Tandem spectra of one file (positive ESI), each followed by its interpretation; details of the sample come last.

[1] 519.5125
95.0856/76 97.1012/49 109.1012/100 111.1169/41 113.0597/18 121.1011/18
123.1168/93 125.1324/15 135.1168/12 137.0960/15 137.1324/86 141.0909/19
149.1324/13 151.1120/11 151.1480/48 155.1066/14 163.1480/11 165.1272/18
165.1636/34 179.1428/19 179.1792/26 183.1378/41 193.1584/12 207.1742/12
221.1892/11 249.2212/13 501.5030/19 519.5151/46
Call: Likely formula C35H66O2 ([M+H]+, ion C35H67O2+). Estimated probability 0.81. Elutes at 61.0 min.
Fragment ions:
95.0856 = C7H11+
97.1012 = C7H13+
109.1012 = C8H13+
111.1169 = C8H15+
113.0597 = C6H9O2+
121.1011 = C9H13+
123.1168 = C9H15+
125.1324 = C9H17+
135.1168 = C10H15+
137.0960 = C9H13O+
137.1324 = C10H17+
141.0909 = C8H13O2+
149.1324 = C11H17+
151.1120 = C10H15O+
151.1480 = C11H19+
155.1066 = C9H15O2+
163.1480 = C12H19+
165.1272 = C11H17O+
165.1636 = C12H21+
179.1428 = C12H19O+
179.1792 = C13H23+
183.1378 = C11H19O2+
193.1584 = C13H21O+
207.1742 = C14H23O+
221.1892 = C15H25O+
249.2212 = C17H29O+
501.5030 = C35H65O+ (H2O lost)
519.5151 = C35H67O2+ precursor
Structure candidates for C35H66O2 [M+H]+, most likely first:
CCCCCCCCCCCCCCCCCCCCCCCCCCCCCCC1=CC(C)OC1=O (in silico): 0.12
something else: 0.88

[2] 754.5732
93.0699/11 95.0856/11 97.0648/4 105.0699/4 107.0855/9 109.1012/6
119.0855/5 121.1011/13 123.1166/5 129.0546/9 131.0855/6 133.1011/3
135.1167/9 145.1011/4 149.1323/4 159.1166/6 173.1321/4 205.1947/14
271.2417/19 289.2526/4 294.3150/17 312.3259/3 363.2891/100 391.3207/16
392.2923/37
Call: The ion is C43H81NO7P+. Estimated probability 1.00. Elutes at 61.0 min.
Fragment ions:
93.0699 = C7H9+
95.0856 = C7H11+
97.0648 = C6H9O+
105.0699 = C8H9+
107.0855 = C8H11+
109.1012 = C8H13+
119.0855 = C9H11+
121.1011 = C9H13+
123.1166 = C9H15+
129.0546 = C6H9O3+
131.0855 = C10H11+
135.1167 = C10H15+
159.1166 = C12H15+
173.1321 = C13H17+
205.1947 = C15H25+
271.2417 = C20H31+
289.2526 = C20H33O+
294.3150 = C20H40N+
363.2891 = C23H39O3+
391.3207 = C25H43O3+

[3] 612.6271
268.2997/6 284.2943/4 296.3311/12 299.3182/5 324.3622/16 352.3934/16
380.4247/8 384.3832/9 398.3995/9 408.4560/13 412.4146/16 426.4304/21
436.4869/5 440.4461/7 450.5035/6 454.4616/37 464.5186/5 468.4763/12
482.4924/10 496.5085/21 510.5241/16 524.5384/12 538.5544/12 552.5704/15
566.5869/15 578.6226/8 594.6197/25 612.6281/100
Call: C39H82NO3+ fits the precursor and fragments; [M+H]+ of C39H81NO3. Structure not assigned. Elutes at 61.2 min.
Fragment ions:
268.2997 = C18H38N+
284.2943 = C18H38NO+
296.3311 = C20H42N+
324.3622 = C22H46N+
352.3934 = C24H50N+
380.4247 = C26H54N+
384.3832 = C24H50NO2+
398.3995 = C25H52NO2+
408.4560 = C28H58N+
412.4146 = C26H54NO2+
426.4304 = C27H56NO2+
436.4869 = C30H62N+
440.4461 = C28H58NO2+
450.5035 = C31H64N+
454.4616 = C29H60NO2+
464.5186 = C32H66N+
468.4763 = C30H62NO2+
482.4924 = C31H64NO2+
496.5085 = C32H66NO2+
510.5241 = C33H68NO2+
524.5384 = C34H70NO2+ (C5H12O lost)
538.5544 = C35H72NO2+ (C4H10O lost)
552.5704 = C36H74NO2+ (C3H8O lost)
566.5869 = C37H76NO2+ (C2H6O lost)
594.6197 = C39H80NO2+ (H2O lost)
612.6281 = C39H82NO3+ precursor

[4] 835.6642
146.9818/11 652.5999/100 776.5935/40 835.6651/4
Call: Lipid SM 42:2;O2 (C47H93N2O6P, [M+Na]+); chains and positions are not fixed. Estimated probability 0.95. Elutes at 61.4 min.
Fragment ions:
146.9818 = C2H5NaO4P+
776.5935 = C44H84NNaO6P+ (C3H9N lost)
835.6651 = C47H93N2NaO6P+ precursor

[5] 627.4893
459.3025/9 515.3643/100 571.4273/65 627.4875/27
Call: Likely formula C40H67O3P ([M+H]+, ion C40H68O3P+). Estimated probability 0.97. Elutes at 61.6 min.
Fragment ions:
459.3025 = C28H44O3P+
515.3643 = C32H52O3P+
571.4273 = C36H60O3P+ (C4H8 lost)
627.4875 = C40H68O3P+ precursor

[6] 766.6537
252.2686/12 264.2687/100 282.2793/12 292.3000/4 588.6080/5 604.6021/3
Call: Likely formula C46H89NO8 ([M+H-H2O]+, ion C46H88NO7+). Class: Sphingolipids. Estimated probability 0.99. Elutes at 61.9 min.
Fragment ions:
252.2686 = C17H34N+
264.2687 = C18H34N+
282.2793 = C18H36NO+
588.6080 = C40H78NO+

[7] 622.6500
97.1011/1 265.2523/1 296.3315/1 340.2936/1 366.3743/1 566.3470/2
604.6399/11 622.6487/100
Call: Best ion formula, uncertain: C41H84NO2+. Estimated probability 0.51. Elutes at 62.4 min.
Fragment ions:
97.1011 = C7H13+
265.2523 = C18H33O+
296.3315 = C20H42N+
366.3743 = C24H48NO+
604.6399 = C41H82NO+ (H2O lost)
622.6487 = C41H84NO2+ precursor

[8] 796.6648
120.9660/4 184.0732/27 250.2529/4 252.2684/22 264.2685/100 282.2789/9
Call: HexCer 18:1;O2/23:1, C47H89NO8, [M+H]+; hexosylceramide by its class-specific fragments. Elutes at 62.5 min.
Fragment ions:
250.2529 = C17H32N+
252.2684 = C17H34N+
264.2685 = C18H34N+
282.2789 = C18H36NO+

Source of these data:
Species: Homo sapiens
Acquired on: LTQ Orbitrap Velos
Preparation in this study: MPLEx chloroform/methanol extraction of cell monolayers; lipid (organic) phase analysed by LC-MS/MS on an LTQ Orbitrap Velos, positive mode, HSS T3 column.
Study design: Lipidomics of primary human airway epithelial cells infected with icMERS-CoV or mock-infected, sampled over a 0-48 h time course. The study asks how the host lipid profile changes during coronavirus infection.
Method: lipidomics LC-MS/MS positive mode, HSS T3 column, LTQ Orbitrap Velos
Material: primary human airway epithelial cells
Treatment: mock infection
Time: 24 h
Project: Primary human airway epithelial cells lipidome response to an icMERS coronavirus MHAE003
